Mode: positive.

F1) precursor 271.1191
dominant (over 50%): m/z 130.0652 [C9H8N+ loss of C5H7N3O2], 132.0809 [C9H10N+ loss of C5H5N3O2], 140.0454 [C5H6N3O2+ loss of C9H9N], 226.0974 [C13H12N3O+ loss of CH3NO], 242.0922 [C13H12N3O2+ loss of CH3N], 271.1186 [precursor]
major (15 to 50%): m/z 118.0654 [C8H8N+ loss of C6H7N3O2], 125.0347 [C5H5N2O2+ loss of C9H10N2], 159.0916 [C10H11N2+ loss of C4H4N2O2], 254.0923 [C14H12N3O2+ loss of NH3]
Annotation: C14H15N4O2+; most likely C14H14N4O2 as [M+H]+. No structure assigned. Retention time: 46 s.
Ranked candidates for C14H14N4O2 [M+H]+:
  2-amino-3-(1H-indol-3-yl)-N-(1,3-oxazol-5-yl)propanamide, NC(Cc1c[nH]c2ccccc12)C(=O)Nc1cnco1 4%
  2-amino-3-(1H-indol-3-yl)-N-(1,2-oxazol-3-yl)propanamide, NC(Cc1c[nH]c2ccccc12)C(=O)Nc1ccon1 4%
  NC=C1NC(=O)C(Cc2c[nH]c3ccccc23)NC1=O (in silico) 3%
  none of these 89%

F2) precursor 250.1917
dominant (over 50%): m/z 112.0760 [C6H10NO+ loss of C8H14N2], 120.0810 [C8H10N+ loss of C6H14N2O], 250.1912 [precursor]
major (15 to 50%): m/z 87.0446
minor (4 to 15%): m/z 94.0656 [C6H8N+ loss of C8H16N2O], 169.1334 [C9H17N2O+ loss of C5H7N]
Annotation: The ion is C14H24N3O+. Retention time: 46 s.

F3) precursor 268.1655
dominant (over 50%): m/z 209.1283 [C11H17N2O2+ loss of C2H5NO], 268.1653 [precursor]
major (15 to 50%): m/z 221.9046, 226.1550 [C11H20N3O2+ loss of C2H2O]
minor (4 to 15%): m/z 84.0812 [C5H10N+ loss of C8H12N2O3], 90.9771, 125.0711 [C6H9N2O+ loss of C7H13NO2], 126.0912 [C7H12NO+ loss of C6H10N2O2], 203.8938, 227.1391 [C11H19N2O3+ loss of C2H3N]
Annotation: C13H22N3O3+; most likely C13H21N3O3 as [M+H]+. No structure assigned. Class: Carboxylic acids and derivatives. Retention time: 144 s.
Ranked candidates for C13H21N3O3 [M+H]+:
  CC(=O)NCCCCC1NC(=O)C2CCCN2C1=O (in silico) 21%
  none of these 79%

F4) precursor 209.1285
dominant (over 50%): m/z 125.0710 [C6H9N2O+ loss of C5H8O], 209.1284 [precursor]
major (15 to 50%): m/z 153.0658 [C7H9N2O2+ loss of C4H8]
minor (4 to 15%): m/z 84.9602
trace (up to 4%): m/z 143.9968
Annotation: The ion is C11H17N2O2+. Retention time: 145 s.

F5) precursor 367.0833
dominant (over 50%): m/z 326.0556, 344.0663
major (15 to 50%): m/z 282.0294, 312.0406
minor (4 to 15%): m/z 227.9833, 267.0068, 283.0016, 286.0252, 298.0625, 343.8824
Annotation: Not annotated. Retention time: 170 s.

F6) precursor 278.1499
dominant (over 50%): m/z 174.0549 [C10H8NO2+ loss of C4H12N2O], 191.0814 [C10H11N2O2+ loss of C4H9NO], 213.9225, 233.0919 [C12H13N2O3+ loss of C2H7N]
major (15 to 50%): m/z 183.9121, 231.9331, 236.9384
minor (4 to 15%): m/z 169.9328, 173.0707 [C10H9N2O+ loss of C4H11NO2], 201.9225
Annotation: The ion is C14H20N3O3+. This ion alone may not settle the call. Retention time: 181 s.

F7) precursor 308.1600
dominant (over 50%): m/z 157.0761 [C10H9N2+ loss of C5H13NO4], 175.0865 [C10H11N2O+ loss of C5H11NO3], 176.0706 [C10H10NO2+ loss of C5H12N2O2], 217.0970 [C12H13N2O2+ loss of C3H9NO2]
major (15 to 50%): m/z 204.0655 [C11H10NO3+ loss of C4H12N2O], 235.1076 [C12H15N2O3+ loss of C3H7NO], 245.0920 [C13H13N2O3+ loss of C2H9NO], 263.1022 [C13H15N2O4+ loss of C2H7N]
minor (4 to 15%): m/z 113.1077 [C6H13N2+ loss of C9H9NO4], 158.0602 [C10H8NO+ loss of C5H14N2O3]
Annotation: Best ion formula, uncertain: C15H22N3O4+. Retention time: 182 s.

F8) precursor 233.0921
dominant (over 50%): m/z 174.0549 [C10H8NO2+ loss of C2H5NO], 191.0814 [C10H11N2O2+ loss of C2H2O]
major (15 to 50%): m/z 146.0600 [C9H8NO+ loss of C3H5NO2], 173.0709 [C10H9N2O+ loss of C2H4O2], 233.0920 [precursor]
minor (4 to 15%): m/z 145.0760 [C9H9N2+ loss of C3H4O3], 162.0548 [C9H8NO2+ loss of C3H5NO], 164.0706 [C9H10NO2+ loss of C3H3NO], 190.0735
Annotation: The ion is C12H13N2O3+. Possibly formed in the source. Retention time: 185 s.

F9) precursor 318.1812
dominant (over 50%): m/z 259.1440 [C15H19N2O2+ loss of C2H5NO], 276.1705 [C15H22N3O2+ loss of C2H2O], 318.1810 [precursor]
minor (4 to 15%): m/z 84.0814 [C5H10N+], 112.0761 [C6H10NO+], 120.0810 [C8H10N+ loss of C9H14N2O3], 126.0914 [C7H12NO+ loss of C10H12N2O2], 175.0867 [C10H11N2O+ loss of C7H13NO2], 203.0815 [C11H11N2O2+ loss of C6H13NO], 231.1489 [C14H19N2O+ loss of C3H5NO2]
Annotation: C17H24N3O3+; most likely C17H23N3O3 as [M+H]+. No structure assigned. Class: Carboxylic acids and derivatives. Retention time: 201 s.
Ranked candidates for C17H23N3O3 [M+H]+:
  CC(=O)NCCCCC1NC(=O)C(Cc2ccccc2)NC1=O (in silico) 17%
  none of these 83%

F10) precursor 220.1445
dominant (over 50%): m/z 130.0652 [C9H8N+ loss of C3H10N2O], 175.0866 [C10H11N2O+ loss of C2H7N]
minor (4 to 15%): m/z 128.9509, 158.0601
Annotation: The ion is C12H18N3O+. Retention time: 208 s.

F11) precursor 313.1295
dominant (over 50%): m/z 254.0923 [C14H12N3O2+ loss of C2H5NO]
major (15 to 50%): m/z 226.0970 [C13H12N3O+ loss of C3H5NO2]
minor (4 to 15%): m/z 155.0600 [C10H7N2+ loss of C6H10N2O3], 157.0759 [C10H9N2+ loss of C6H8N2O3], 185.0706 [C11H9N2O+ loss of C5H8N2O2], 242.0924 [C13H12N3O2+ loss of C3H5NO], 248.8997, 266.9114, 295.1189 [C16H15N4O2+ loss of H2O], 313.1289 [precursor]
Annotation: C16H17N4O3+; most likely C16H16N4O3 as [M+H]+. No structure assigned. Retention time: 224 s.

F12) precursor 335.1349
dominant (over 50%): m/z 219.0762 [C11H11N2O3+ loss of C4H8N2O2]
major (15 to 50%): m/z 121.0285 [C7H5O2+], 162.0548 [C9H8NO2+ loss of C6H11N3O3], 247.0711 [C12H11N2O4+ loss of C3H8N2O], 318.1082 [C15H16N3O5+ loss of NH3], 335.1353 [precursor]
minor (4 to 15%): m/z 89.0602 [C4H9O2+], 89.0715 [C3H9N2O+], 90.9771, 267.1102
Annotation: C15H19N4O5+; most likely C15H18N4O5 as [M+H]+. No structure assigned. Class: Carboxylic acids and derivatives. Retention time: 228 s.

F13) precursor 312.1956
dominant (over 50%): m/z 312.1956 [precursor]
major (15 to 50%): m/z 137.0597 [C8H9O2+ loss of C12H17N]
minor (4 to 15%): m/z 176.1432 [C12H18N+ loss of C8H8O2]
trace (up to 4%): m/z 80.9482, 90.9771, 149.0590 [C9H9O2+ loss of C11H17N], 177.0549, 297.1723, 306.2097, 306.2428
Annotation: The ion is C20H26NO2+. Retention time: 249 s.
Ranked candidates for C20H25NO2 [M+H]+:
  2-[(4-benzylpiperidin-1-yl)methyl]-6-methoxyphenol, COc1cccc(CN2CCC(Cc3ccccc3)CC2)c1O 11%
  5-[(4-benzylpiperidin-1-yl)methyl]-2-methoxyphenol, COc1ccc(CN2CCC(Cc3ccccc3)CC2)cc1O 3%
  none of these 86%

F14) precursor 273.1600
dominant (over 50%): m/z 256.1330 [C16H18NO2+ loss of NH3]
major (15 to 50%): m/z 146.0600 [C9H8NO+ loss of C7H13NO], 214.1225 [C14H16NO+ loss of C2H5NO]
minor (4 to 15%): m/z 188.0707 [C11H10NO2+ loss of C5H11N]
Annotation: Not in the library, but it fragments like a known compound (O=C(O)CNCc1c[nH]c2ccccc12) offset by +68.0626 = +C5H8. (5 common, 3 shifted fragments) Ion C16H21N2O2+, neutral C16H20N2O2. The scaffold is a hypothesis. Retention time: 265 s.

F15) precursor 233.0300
dominant (over 50%): m/z 233.0298 [precursor]
major (15 to 50%): m/z 199.9963 [C8H8O2S2+•], 201.0037 [C8H9O2S2+ loss of CH4O], 218.0065 [C8H10O3S2+•]
minor (4 to 15%): m/z 155.0161 [C7H7O2S+ loss of C2H6OS], 167.0159 [C8H7O2S+ loss of CH6OS], 170.0394 [C8H10O2S+•], 202.9832 [C7H7O3S2+ loss of C2H6], 216.0270 [C9H12O2S2+•]
trace (up to 4%): m/z 185.0268 [C8H9O3S+ loss of CH4S]
Annotation: C9H13O3S2+; most likely C9H12O3S2 as [M+H]+. No structure assigned. Retention time: 266 s.

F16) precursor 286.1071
dominant (over 50%): m/z 170.0448 [C7H8NO4+ loss of C9H8]
major (15 to 50%): m/z 81.0340 [C5H5O+], 152.0343 [C7H6NO3+ loss of C9H10O], 227.1179
minor (4 to 15%): m/z 138.0548 [C7H8NO2+ loss of C9H8O2], 218.0808 [C12H12NO3+ loss of C4H4O], 240.1021 [C15H14NO2+ loss of CH2O2], 268.0976 [C16H14NO3+ loss of H2O], 268.1440, 286.1066 [precursor]
Annotation: The ion is C16H16NO4+. Retention time: 271 s.

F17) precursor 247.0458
dominant (over 50%): m/z 230.0428 [C10H14O2S2+•], 247.0455 [precursor]
major (15 to 50%): m/z 215.0194 [C9H11O2S2+ loss of CH4O], 232.0220 [C9H12O3S2+•]
minor (4 to 15%): m/z 124.0872, 169.0317 [C8H9O2S+ loss of C2H6OS], 184.0551 [C9H12O2S+•], 216.9986 [C8H9O3S2+ loss of C2H6]
Annotation: C10H15O3S2+; most likely C10H14O3S2 as [M+H]+. No structure assigned. Class: Benzene and substituted derivatives. Retention time: 290 s.
Ranked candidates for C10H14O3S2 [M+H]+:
  COc1cc([S+](C)[O-])c(OC)cc1SC (in silico) 22%
  none of these 78%

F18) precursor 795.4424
dominant (over 50%): m/z 170.0446 [C7H8NO4+]
major (15 to 50%): m/z 95.0494 [C6H7O+], 119.0860 [C9H11+], 121.1012 [C9H13+], 138.0547 [C7H8NO2+], 149.0957 [C10H13O+], 152.0347 [C7H6NO3+], 180.0664 [C9H10NO3+], 282.1133 [C17H16NO3+], 300.1230 [C17H18NO4+]
Annotation: C44H63N2O11+; most likely C44H62N2O11 as [M+H]+. No structure assigned. Class: Organooxygen compounds. Retention time: 335 s.
Ranked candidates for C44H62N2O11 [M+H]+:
  Heneicomycin, CC=CC=CC1OC(O)(C(CC)C(=O)NCC=CC=C(C)C(OC)C(C)C2OC(C=CC=CC=C(C)C(=O)c3c(O)ccn(C)c3=O)C(O)C2O)CC(O)C1(C)C 13%
  none of these 87%

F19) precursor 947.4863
dominant (over 50%): m/z 947.4866 [precursor]
major (15 to 50%): m/z 796.4612
minor (4 to 15%): m/z 201.0397 [C8H9O6+], 314.1741, 352.1165, 504.2383, 521.2610, 536.3327, 614.3857, 929.4785 [C50H70N2NaO13+ loss of H2O]
Annotation: C50H72N2NaO14+; most likely C50H72N2O14 as [M+Na]+. No structure assigned. Retention time: 347 s.

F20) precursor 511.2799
dominant (over 50%): m/z 251.1792 [C19H23+], 269.1898 [C19H25O+], 438.2273 [C26H32NO5+ loss of C3H7NO], 511.2804 [precursor]
major (15 to 50%): m/z 100.0397 [C4H6NO2+], 142.0499 [C6H8NO3+], 154.0499 [C7H8NO3+], 402.2062 [C26H28NO3+ loss of C3H11NO3], 420.2163 [C26H30NO4+ loss of C3H9NO2], 493.2700 [C29H37N2O5+ loss of H2O]
Annotation: C29H39N2O6+; most likely C29H38N2O6 as [M+H]+. No structure assigned. Retention time: 368 s.

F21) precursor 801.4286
dominant (over 50%): m/z 801.4288 [precursor]
major (15 to 50%): m/z 650.4028, 663.3245
minor (4 to 15%): m/z 201.0396 [C8H9O6+], 260.1253 [C13H19NNaO3+], 428.2407 [C23H35NNaO5+], 482.2871 [C27H41NNaO5+], 521.2621 [C28H38N2NaO6+], 633.3132 [C34H46N2NaO8+ loss of C10H16O2], 783.4187 [C44H60N2NaO9+ loss of H2O]
Annotation: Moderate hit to Factumycin, CC=CC=CC1OC(O)(C(CC)C(=O)NCC=CC=C(C)C(OC)C(C)C(O)C(O)C=CC=CC=CC=C(C)C(=O)c2c(O)ccn(C)c2=O)CC(O)C1(C)C; C44H62N2O10 as [M+Na]+. The formula is firmer than the structure. The spectrum does not place double bonds or branches. Retention time: 368 s.

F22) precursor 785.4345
dominant (over 50%): m/z 785.4341 [precursor]
major (15 to 50%): m/z 634.4077
minor (4 to 15%): m/z 201.0397 [C8H9O6+], 412.2455 [C23H35NNaO4+], 494.2855, 504.2347 [C28H35NNaO6+], 521.2634, 616.3969 [C37H55NNaO5+ loss of C7H7NO4], 767.4215 [C44H60N2NaO8+ loss of H2O]
trace (up to 4%): m/z 645.3134 [C35H46N2NaO8+ loss of C9H16O]
Annotation: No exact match. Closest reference: Factumycin, CC=CC=CC1OC(O)(C(CC)C(=O)NCC=CC=C(C)C(OC)C(C)C(O)C(O)C=CC=CC=CC=C(C)C(=O)c2c(O)ccn(C)c2=O)CC(O)C1(C)C ([M+Na]+ 801.4297), shifted by -15.9949 (-O). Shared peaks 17, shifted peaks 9. Ion C44H62N2NaO9+, neutral C44H62N2O9. The scaffold is a hypothesis. Retention time: 381 s.

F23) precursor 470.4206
dominant (over 50%): m/z 85.1018 [C6H13+], 155.0702 [C8H11O3+]
major (15 to 50%): m/z 81.0704 [C6H9+], 127.1481 [C9H19+], 149.0229, 281.2110, 306.0223
minor (4 to 15%): m/z 80.9485, 109.0650 [C7H9O+], 305.9911
Annotation: The ion is C28H56NO4+. Class: Fatty Acyls. Retention time: 428 s.

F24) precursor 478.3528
dominant (over 50%): m/z 123.1171 [C9H15+], 141.1273 [C9H17O+]
major (15 to 50%): m/z 85.1017 [C6H13+], 149.0235 [C8H5O3+]
minor (4 to 15%): m/z 81.0703 [C6H9+], 127.1482 [C9H19+], 306.0969, 306.1273, 306.1559
Annotation: Best ion formula, uncertain: C28H48NO5+. Retention time: 434 s.

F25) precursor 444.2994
dominant (over 50%): m/z 89.0602 [C4H9O2+], 151.0966 [C6H15O4+], 347.3154 [C20H43O4+ loss of H3NO3S]
major (15 to 50%): m/z 85.1016 [C6H13+], 133.0860 [C6H13O3+]
minor (4 to 15%): m/z 155.0702 [C8H11O3+], 306.0747, 306.1045, 307.1565
Annotation: C20H46NO7S+; most likely C20H42O7S as [M+NH4]+. No structure assigned. Class: Organic sulfuric acids and derivatives. Retention time: 442 s.
Ranked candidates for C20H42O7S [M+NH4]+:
  2-[2-(2-tetradecoxyethoxy)ethoxy]ethyl hydrogen sulfate, CCCCCCCCCCCCCCOCCOCCOCCOS(=O)(=O)O 62%
  none of these 38%

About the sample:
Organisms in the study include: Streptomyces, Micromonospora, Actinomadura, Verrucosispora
MS platform: Q Exactive
Sample: method: Q Exactive, C18, positive mode; time: 7 days; medium: medium A1; material: bacterial culture crude extract; extract: ethyl acetate; strain: PTE-080
Title: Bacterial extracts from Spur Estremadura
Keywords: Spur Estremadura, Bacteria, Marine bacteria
